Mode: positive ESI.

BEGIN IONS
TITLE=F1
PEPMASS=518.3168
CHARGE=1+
86.0991 32
95.0839 19
104.1114 453
105.1166 49
146.9852 278 C4H4O4P+
147.9887 45
164.9896 26
184.0735 87
198.9659 19
216.9783 25
279.0028 18
313.2717 304
314.2755 87
315.2885 25
334.9538 19
453.2079 18
459.2455 999 C21H41NaO7P+
460.2475 217
461.2424 46
478.3374 23
516.8083 18
518.3197 84 precursor
END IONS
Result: [M+Na]+ of LPC 16:0, C24H50NO7P. Confidence 0.95. RT = 6.6 min

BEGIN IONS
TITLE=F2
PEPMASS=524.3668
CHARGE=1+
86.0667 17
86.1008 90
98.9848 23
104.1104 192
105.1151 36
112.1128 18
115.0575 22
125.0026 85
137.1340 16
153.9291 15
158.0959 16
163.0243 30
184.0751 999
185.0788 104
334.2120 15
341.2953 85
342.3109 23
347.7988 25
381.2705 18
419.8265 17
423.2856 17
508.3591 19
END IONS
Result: The ion is C26H55NO7P+. Class: Glycerophospholipids. Confidence 1.00. RT = 7.3 min

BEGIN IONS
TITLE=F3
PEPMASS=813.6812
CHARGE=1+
135.0065 119
184.0724 999 C5H15NO4P+
185.0773 60
186.0777 93
207.9957 42
235.1632 42
307.1170 53
307.1501 69
526.3055 48
568.2438 45
627.5286 101
661.9551 47
694.2421 44
695.8416 44
699.4488 43
784.5837 48
810.3240 44
811.5942 59
END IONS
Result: Fragments are those of a sphingomyelin. Mass fits SM 42:2;O2, C47H93N2O6P, as [M+H]+. RT = 7.7 min

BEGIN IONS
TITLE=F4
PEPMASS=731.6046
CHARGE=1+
88.0510 52
101.0630 48
133.0868 60
145.1215 55 C8H17O2+
147.1057 110
148.1069 49
177.1152 87
184.0746 999
185.0747 158
191.1259 47
194.1179 45 C11H16NO2+
202.1179 42
205.1442 57
213.1114 65
221.1426 48
231.1330 51
237.1159 57
239.1496 68
253.1482 96
267.1717 68
311.1918 44
475.2787 71
END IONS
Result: [M+H]+ of SM 36:1;O2, C41H83N2O6P (rule-based lipid annotation). RT = 9.1 min

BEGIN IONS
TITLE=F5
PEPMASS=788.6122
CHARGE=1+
120.9687 54 C2H2O4P+
123.0473 74
147.1012 81 C7H15O3+
159.1364 121
184.0747 999
186.1260 55
203.1599 75
209.1262 56
226.9461 83
237.1094 60
269.1443 65
270.9799 122
349.1584 71
395.2771 62 C23H39O5+
403.2808 60
450.9707 61
503.2614 61
512.8905 55
518.9694 93
540.8117 60
583.4630 59
785.4738 64
END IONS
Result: phosphatidylcholine; PC 36:1; C44H86NO8P; [M+H]+. Sum composition; the individual chains are not resolved. RT = 10.2 min

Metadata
MS platform: maXis 4G
Run type: blank
Title: Bile acids gavage experiment
